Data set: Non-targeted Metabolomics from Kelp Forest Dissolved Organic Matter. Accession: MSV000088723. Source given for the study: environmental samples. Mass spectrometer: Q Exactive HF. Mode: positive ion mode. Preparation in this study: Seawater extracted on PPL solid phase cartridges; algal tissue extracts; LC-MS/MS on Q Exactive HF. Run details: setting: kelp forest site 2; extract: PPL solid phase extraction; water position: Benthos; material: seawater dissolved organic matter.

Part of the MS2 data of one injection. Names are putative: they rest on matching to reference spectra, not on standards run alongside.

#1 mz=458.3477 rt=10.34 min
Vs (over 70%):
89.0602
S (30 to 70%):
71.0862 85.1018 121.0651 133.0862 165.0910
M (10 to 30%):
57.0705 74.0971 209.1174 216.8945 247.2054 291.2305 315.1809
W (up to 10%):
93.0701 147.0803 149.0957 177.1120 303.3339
Composition C25H48NO6+; not identified further. Class: Benzene and substituted derivatives.
Peak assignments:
m/z 315.1809 C16H27O6+
m/z 247.2054 C17H27O+
m/z 209.1174 C12H17O3+
m/z 165.0910 C10H13O2+
m/z 149.0957 C10H13O+
m/z 147.0803 C10H11O+
m/z 121.0651 C8H9O+
m/z 93.0701 C7H9+
m/z 85.1018 C6H13+
m/z 71.0862 C5H11+
m/z 57.0705 C4H9+

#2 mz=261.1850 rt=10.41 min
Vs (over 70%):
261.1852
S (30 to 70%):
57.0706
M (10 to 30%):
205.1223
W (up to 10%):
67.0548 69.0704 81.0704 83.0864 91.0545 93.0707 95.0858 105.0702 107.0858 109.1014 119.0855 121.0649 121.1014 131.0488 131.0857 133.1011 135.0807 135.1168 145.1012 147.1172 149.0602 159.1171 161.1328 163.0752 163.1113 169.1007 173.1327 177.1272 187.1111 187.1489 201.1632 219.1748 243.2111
Likely formula C17H24O2 ([M+H]+, ion C17H25O2+).
Peak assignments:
m/z 261.1852 precursor
m/z 219.1748 C15H23O+ loss of C2H2O
m/z 205.1223 C13H17O2+ loss of C4H8
m/z 187.1489 C14H19+ loss of C3H6O2
m/z 177.1272 C12H17O+ loss of C5H8O
m/z 173.1327 C13H17+ loss of C4H8O2
m/z 163.1113 C11H15O+ loss of C6H10O
m/z 161.1328 C12H17+
m/z 159.1171 C12H15+
m/z 147.1172 C11H15+
m/z 145.1012 C11H13+
m/z 135.1168 C10H15+
m/z 133.1011 C10H13+
m/z 131.0857 C10H11+
m/z 121.1014 C9H13+
m/z 121.0649 C8H9O+
m/z 119.0855 C9H11+
m/z 109.1014 C8H13+
m/z 107.0858 C8H11+
m/z 105.0702 C8H9+
m/z 95.0858 C7H11+
m/z 93.0707 C7H9+
m/z 81.0704 C6H9+
m/z 69.0704 C5H9+
m/z 67.0548 C5H7+
m/z 57.0706 C4H9+

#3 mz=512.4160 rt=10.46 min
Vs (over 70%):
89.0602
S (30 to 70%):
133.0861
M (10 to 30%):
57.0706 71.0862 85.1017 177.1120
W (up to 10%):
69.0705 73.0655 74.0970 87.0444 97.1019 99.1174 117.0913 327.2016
Composition C26H58NO8+; not identified further. Class: Organooxygen compounds.
Peak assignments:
m/z 177.1120 C8H17O4+
m/z 133.0861 C6H13O3+
m/z 89.0602 C4H9O2+
m/z 85.1017 C6H13+
m/z 73.0655 C4H9O+
m/z 71.0862 C5H11+
m/z 57.0706 C4H9+

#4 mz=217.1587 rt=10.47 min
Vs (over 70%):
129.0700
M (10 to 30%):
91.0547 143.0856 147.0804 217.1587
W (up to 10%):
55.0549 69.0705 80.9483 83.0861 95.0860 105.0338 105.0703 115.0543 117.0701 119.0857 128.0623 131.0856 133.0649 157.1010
Composition C15H21O+; not identified further. Class: Cinnamaldehydes. May be an in-source fragment.
Peak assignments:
m/z 217.1587 precursor
m/z 147.0804 C10H11O+ loss of C5H10
m/z 143.0856 C11H11+ loss of C4H10O
m/z 133.0649 C9H9O+ loss of C6H12
m/z 131.0856 C10H11+ loss of C5H10O
m/z 129.0700 C10H9+ loss of C5H12O
m/z 117.0701 C9H9+
m/z 105.0703 C8H9+
m/z 95.0860 C7H11+
m/z 91.0547 C7H7+
m/z 69.0705 C5H9+
m/z 55.0549 C4H7+

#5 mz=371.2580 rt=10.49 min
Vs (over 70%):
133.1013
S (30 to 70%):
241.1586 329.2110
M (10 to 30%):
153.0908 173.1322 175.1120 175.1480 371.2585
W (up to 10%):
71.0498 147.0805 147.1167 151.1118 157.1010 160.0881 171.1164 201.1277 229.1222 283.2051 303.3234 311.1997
Composition C24H35O3+; not identified further.
Peak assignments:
m/z 371.2585 precursor
m/z 329.2110 C21H29O3+ loss of C3H6
m/z 241.1586 C17H21O+
m/z 229.1222 C15H17O2+
m/z 175.1480 C13H19+
m/z 175.1120 C12H15O+
m/z 173.1322 C13H17+
m/z 153.0908 C9H13O2+
m/z 151.1118 C10H15O+
m/z 133.1013 C10H13+
m/z 71.0498 C4H7O+

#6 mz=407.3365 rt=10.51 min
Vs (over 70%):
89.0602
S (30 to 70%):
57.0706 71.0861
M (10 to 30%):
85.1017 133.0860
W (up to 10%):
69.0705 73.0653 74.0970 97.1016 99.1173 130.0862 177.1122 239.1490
[M+H]+, C22H46O6, CCCCCCCCCCCCOCCOCCOCCOCCOCCO, Laureth-5 [level 2] Branching and double-bond position are not determined by this spectrum.
Peak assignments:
m/z 239.1490 C10H23O6+
m/z 99.1173 C7H15+
m/z 97.1016 C7H13+
m/z 85.1017 C6H13+
m/z 73.0653 C4H9O+
m/z 71.0861 C5H11+
m/z 69.0705 C5H9+
m/z 57.0706 C4H9+

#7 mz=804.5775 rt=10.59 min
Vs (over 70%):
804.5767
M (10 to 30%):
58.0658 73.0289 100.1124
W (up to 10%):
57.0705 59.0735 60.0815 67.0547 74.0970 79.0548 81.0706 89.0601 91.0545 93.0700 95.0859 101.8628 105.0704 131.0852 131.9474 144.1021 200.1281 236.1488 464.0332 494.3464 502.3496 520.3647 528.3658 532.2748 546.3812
Lipid: DGTS 40:10 (C50H77NO7, [M+H]+).
Peak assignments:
m/z 804.5767 precursor
m/z 546.3812 C32H52NO6+
m/z 520.3647 C30H50NO6+
m/z 200.1281 C10H18NO3+
m/z 144.1021 C7H14NO2+
m/z 131.0852 C10H11+
m/z 105.0704 C8H9+
m/z 100.1124 C6H14N+
m/z 95.0859 C7H11+
m/z 93.0700 C7H9+
m/z 91.0545 C7H7+
m/z 81.0706 C6H9+
m/z 79.0548 C6H7+
m/z 74.0970 C4H12N+
m/z 73.0289 C3H5O2+
m/z 67.0547 C5H7+
m/z 58.0658 C3H8N+
m/z 57.0705 C4H9+

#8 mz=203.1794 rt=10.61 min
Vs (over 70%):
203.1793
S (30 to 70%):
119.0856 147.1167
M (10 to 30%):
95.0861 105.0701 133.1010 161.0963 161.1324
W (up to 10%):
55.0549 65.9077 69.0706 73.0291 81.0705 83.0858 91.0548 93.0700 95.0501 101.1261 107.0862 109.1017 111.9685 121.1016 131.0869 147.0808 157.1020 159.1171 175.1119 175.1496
Composition C15H23+; not identified further.
Peak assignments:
m/z 203.1793 precursor
m/z 175.1496 C13H19+ loss of C2H4
m/z 161.1324 C12H17+ loss of C3H6
m/z 159.1171 C12H15+ loss of C3H8
m/z 147.1167 C11H15+ loss of C4H8
m/z 133.1010 C10H13+ loss of C5H10
m/z 121.1016 C9H13+ loss of C6H10
m/z 119.0856 C9H11+ loss of C6H12
m/z 109.1017 C8H13+ loss of C7H10
m/z 107.0862 C8H11+ loss of C7H12
m/z 105.0701 C8H9+ loss of C7H14
m/z 95.0861 C7H11+
m/z 93.0700 C7H9+
m/z 91.0548 C7H7+
m/z 83.0858 C6H11+
m/z 81.0705 C6H9+
m/z 69.0706 C5H9+
m/z 55.0549 C4H7+

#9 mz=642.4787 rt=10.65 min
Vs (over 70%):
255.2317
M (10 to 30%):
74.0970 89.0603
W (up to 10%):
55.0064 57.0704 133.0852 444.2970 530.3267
Composition C32H68NO11+; not identified further. Class: Fatty Acyls.
Peak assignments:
m/z 255.2317 C16H31O2+
m/z 89.0603 C4H9O2+
m/z 57.0704 C4H9+

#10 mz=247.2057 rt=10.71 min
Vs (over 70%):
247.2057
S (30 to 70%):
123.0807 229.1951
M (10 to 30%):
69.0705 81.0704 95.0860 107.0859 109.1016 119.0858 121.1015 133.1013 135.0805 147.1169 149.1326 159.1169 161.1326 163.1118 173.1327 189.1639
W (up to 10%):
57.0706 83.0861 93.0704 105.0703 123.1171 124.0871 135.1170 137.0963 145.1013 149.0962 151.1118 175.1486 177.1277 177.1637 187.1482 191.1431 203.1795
Composition C17H27O+; not identified further. Class: Prenol lipids.
Possible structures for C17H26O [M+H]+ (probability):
Acetylcedrene, CC(=O)C1=C(C)C2CC3(C1)C(C)CCC3C2(C)C 9%
C=C1CCC23CC1C(C)(C)C2C(C(C)=O)CC3C 4%
not listed 87%
Peak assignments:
m/z 247.2057 precursor
m/z 229.1951 C17H25+ loss of H2O
m/z 203.1795 C15H23+ loss of C2H4O
m/z 191.1431 C13H19O+ loss of C4H8
m/z 189.1639 C14H21+ loss of C3H6O
m/z 187.1482 C14H19+ loss of C3H8O
m/z 177.1637 C13H21+ loss of C4H6O
m/z 177.1277 C12H17O+ loss of C5H10
m/z 175.1486 C13H19+ loss of C4H8O
m/z 173.1327 C13H17+ loss of C4H10O
m/z 163.1118 C11H15O+ loss of C6H12
m/z 161.1326 C12H17+ loss of C5H10O
m/z 159.1169 C12H15+ loss of C5H12O
m/z 151.1118 C10H15O+ loss of C7H12
m/z 149.1326 C11H17+ loss of C6H10O
m/z 149.0962 C10H13O+ loss of C7H14
m/z 147.1169 C11H15+
m/z 145.1013 C11H13+
m/z 137.0963 C9H13O+
m/z 135.1170 C10H15+
m/z 135.0805 C9H11O+
m/z 133.1013 C10H13+
m/z 123.1171 C9H15+
m/z 123.0807 C8H11O+
m/z 121.1015 C9H13+
m/z 119.0858 C9H11+
m/z 109.1016 C8H13+
m/z 107.0859 C8H11+
m/z 105.0703 C8H9+
m/z 95.0860 C7H11+
m/z 93.0704 C7H9+
m/z 83.0861 C6H11+
m/z 81.0704 C6H9+
m/z 69.0705 C5H9+
m/z 57.0706 C4H9+

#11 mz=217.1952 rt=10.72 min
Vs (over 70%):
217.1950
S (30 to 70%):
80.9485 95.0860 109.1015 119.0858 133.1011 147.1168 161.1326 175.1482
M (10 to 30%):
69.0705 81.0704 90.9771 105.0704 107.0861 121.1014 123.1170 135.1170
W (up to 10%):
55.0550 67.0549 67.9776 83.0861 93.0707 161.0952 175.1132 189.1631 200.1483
Composition C16H25+; not identified further.
Peak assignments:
m/z 217.1950 precursor
m/z 175.1482 C13H19+ loss of C3H6
m/z 161.1326 C12H17+ loss of C4H8
m/z 147.1168 C11H15+ loss of C5H10
m/z 135.1170 C10H15+ loss of C6H10
m/z 133.1011 C10H13+ loss of C6H12
m/z 123.1170 C9H15+ loss of C7H10
m/z 121.1014 C9H13+ loss of C7H12
m/z 119.0858 C9H11+ loss of C7H14
m/z 109.1015 C8H13+
m/z 107.0861 C8H11+
m/z 105.0704 C8H9+
m/z 95.0860 C7H11+
m/z 93.0707 C7H9+
m/z 83.0861 C6H11+
m/z 81.0704 C6H9+
m/z 69.0705 C5H9+
m/z 67.0549 C5H7+
m/z 55.0550 C4H7+

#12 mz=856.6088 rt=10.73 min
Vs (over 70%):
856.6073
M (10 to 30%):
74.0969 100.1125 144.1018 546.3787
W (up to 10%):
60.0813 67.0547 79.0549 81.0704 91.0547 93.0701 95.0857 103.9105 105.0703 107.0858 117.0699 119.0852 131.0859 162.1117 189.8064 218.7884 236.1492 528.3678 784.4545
DGTS 44:12, C54H81NO7, [M+H]+; DGTS or DGTA betaine lipid by its class-specific fragments.
Peak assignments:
m/z 856.6073 precursor
m/z 236.1492 C10H22NO5+
m/z 144.1018 C7H14NO2+
m/z 131.0859 C10H11+
m/z 119.0852 C9H11+
m/z 117.0699 C9H9+
m/z 107.0858 C8H11+
m/z 105.0703 C8H9+
m/z 100.1125 C6H14N+
m/z 95.0857 C7H11+
m/z 93.0701 C7H9+
m/z 91.0547 C7H7+
m/z 81.0704 C6H9+
m/z 79.0549 C6H7+
m/z 74.0969 C4H12N+
m/z 67.0547 C5H7+

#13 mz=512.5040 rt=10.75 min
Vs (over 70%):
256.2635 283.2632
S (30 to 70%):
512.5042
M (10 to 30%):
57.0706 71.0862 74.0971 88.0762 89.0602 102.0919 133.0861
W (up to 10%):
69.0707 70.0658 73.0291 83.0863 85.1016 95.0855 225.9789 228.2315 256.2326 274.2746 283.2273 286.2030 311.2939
Composition C32H66NO3+; not identified further.
Peak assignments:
m/z 512.5042 precursor
m/z 283.2632 C18H35O2+
m/z 274.2746 C16H36NO2+
m/z 256.2635 C16H34NO+
m/z 102.0919 C5H12NO+
m/z 88.0762 C4H10NO+
m/z 85.1016 C6H13+
m/z 74.0971 C4H12N+
m/z 71.0862 C5H11+
m/z 70.0658 C4H8N+
m/z 57.0706 C4H9+

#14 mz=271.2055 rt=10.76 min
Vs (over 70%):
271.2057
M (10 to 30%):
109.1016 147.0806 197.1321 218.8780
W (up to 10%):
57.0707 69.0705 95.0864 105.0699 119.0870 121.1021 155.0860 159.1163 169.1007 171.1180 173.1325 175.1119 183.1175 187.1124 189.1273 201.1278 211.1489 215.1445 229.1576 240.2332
Composition C19H27O+; not identified further.
Possible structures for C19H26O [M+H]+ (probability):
CC(C)c1ccc2c(c1)C(=O)CC1C(C)CCCC21C (in silico) 7%
1,1,4a-trimethyl-7-propan-2-yl-3,4-dihydro-2H-fluoren-9-ol, CC(C)c1ccc2c(c1)C(O)=C1C(C)(C)CCCC12C 5%
not listed 88%
Peak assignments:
m/z 271.2057 precursor
m/z 215.1445 C15H19O+ loss of C4H8
m/z 211.1489 C16H19+ loss of C3H8O
m/z 201.1278 C14H17O+ loss of C5H10
m/z 197.1321 C15H17+ loss of C4H10O
m/z 189.1273 C13H17O+ loss of C6H10
m/z 187.1124 C13H15O+ loss of C6H12
m/z 183.1175 C14H15+ loss of C5H12O
m/z 175.1119 C12H15O+ loss of C7H12
m/z 173.1325 C13H17+ loss of C6H10O
m/z 171.1180 C13H15+
m/z 169.1007 C13H13+
m/z 159.1163 C12H15+
m/z 155.0860 C12H11+
m/z 147.0806 C10H11O+
m/z 121.1021 C9H13+
m/z 109.1016 C8H13+
m/z 105.0699 C8H9+
m/z 95.0864 C7H11+
m/z 69.0705 C5H9+
m/z 57.0707 C4H9+

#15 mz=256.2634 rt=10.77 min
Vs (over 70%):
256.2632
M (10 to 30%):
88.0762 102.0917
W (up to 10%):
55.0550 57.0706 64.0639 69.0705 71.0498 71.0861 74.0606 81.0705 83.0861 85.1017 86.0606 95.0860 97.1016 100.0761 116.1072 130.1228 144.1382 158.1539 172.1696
Palmitamide, C16H33NO, [M+H]+, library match (level 2). SMILES CCCCCCCCCCCCCCCC(N)=O Chain, branch and double-bond positions are not determined. Class: Lipids and lipid-like molecules / Fatty Acyls. Possibly an in-source product of 13.
Peak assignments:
m/z 256.2632 precursor
m/z 172.1696 C10H22NO+ loss of C6H12
m/z 158.1539 C9H20NO+ loss of C7H14
m/z 144.1382 C8H18NO+
m/z 130.1228 C7H16NO+
m/z 116.1072 C6H14NO+
m/z 102.0917 C5H12NO+
m/z 100.0761 C5H10NO+
m/z 97.1016 C7H13+
m/z 95.0860 C7H11+
m/z 88.0762 C4H10NO+
m/z 86.0606 C4H8NO+
m/z 85.1017 C6H13+
m/z 83.0861 C6H11+
m/z 81.0705 C6H9+
m/z 74.0606 C3H8NO+
m/z 71.0861 C5H11+
m/z 71.0498 C4H7O+
m/z 69.0705 C5H9+
m/z 57.0706 C4H9+
m/z 55.0550 C4H7+

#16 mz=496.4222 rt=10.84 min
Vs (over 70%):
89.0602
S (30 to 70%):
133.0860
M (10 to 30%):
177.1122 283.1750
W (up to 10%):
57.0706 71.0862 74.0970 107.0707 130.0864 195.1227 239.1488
Likely formula C26H54O7 ([M+NH4]+, ion C26H58NO7+).
Possible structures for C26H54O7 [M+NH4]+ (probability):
3,6,9,12,15,18-Hexaoxadotriacontan-1-ol, CCCCCCCCCCCCCCOCCOCCOCCOCCOCCOCCO 30%
CCCCCCCCCCCCC(C)OCCOCCOCCOCCOCCOCCO (in silico) 7%
not listed 63%
Peak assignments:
m/z 283.1750 C12H27O7+

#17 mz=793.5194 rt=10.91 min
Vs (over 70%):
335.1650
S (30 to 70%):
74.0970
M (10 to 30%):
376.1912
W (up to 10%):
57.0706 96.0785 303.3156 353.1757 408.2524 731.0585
Unknown.

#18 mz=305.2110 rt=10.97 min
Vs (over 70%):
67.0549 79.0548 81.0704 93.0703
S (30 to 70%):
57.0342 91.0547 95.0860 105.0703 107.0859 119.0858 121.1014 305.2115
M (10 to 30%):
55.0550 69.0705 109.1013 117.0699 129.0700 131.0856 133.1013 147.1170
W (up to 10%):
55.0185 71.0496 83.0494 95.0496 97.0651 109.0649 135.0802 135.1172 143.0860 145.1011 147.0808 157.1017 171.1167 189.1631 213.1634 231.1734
Composition C19H29O3+; not identified further.
Peak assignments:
m/z 305.2115 precursor
m/z 213.1634 C16H21+ loss of C3H8O3
m/z 171.1167 C13H15+
m/z 157.1017 C12H13+
m/z 147.1170 C11H15+
m/z 147.0808 C10H11O+
m/z 145.1011 C11H13+
m/z 143.0860 C11H11+
m/z 135.1172 C10H15+
m/z 135.0802 C9H11O+
m/z 133.1013 C10H13+
m/z 131.0856 C10H11+
m/z 129.0700 C10H9+
m/z 121.1014 C9H13+
m/z 119.0858 C9H11+
m/z 117.0699 C9H9+
m/z 109.1013 C8H13+
m/z 109.0649 C7H9O+
m/z 107.0859 C8H11+
m/z 105.0703 C8H9+
m/z 97.0651 C6H9O+
m/z 95.0860 C7H11+
m/z 95.0496 C6H7O+
m/z 93.0703 C7H9+
m/z 91.0547 C7H7+
m/z 83.0494 C5H7O+
m/z 81.0704 C6H9+
m/z 79.0548 C6H7+
m/z 71.0496 C4H7O+
m/z 69.0705 C5H9+
m/z 67.0549 C5H7+
m/z 57.0342 C3H5O+
m/z 55.0550 C4H7+
m/z 55.0185 C3H3O+
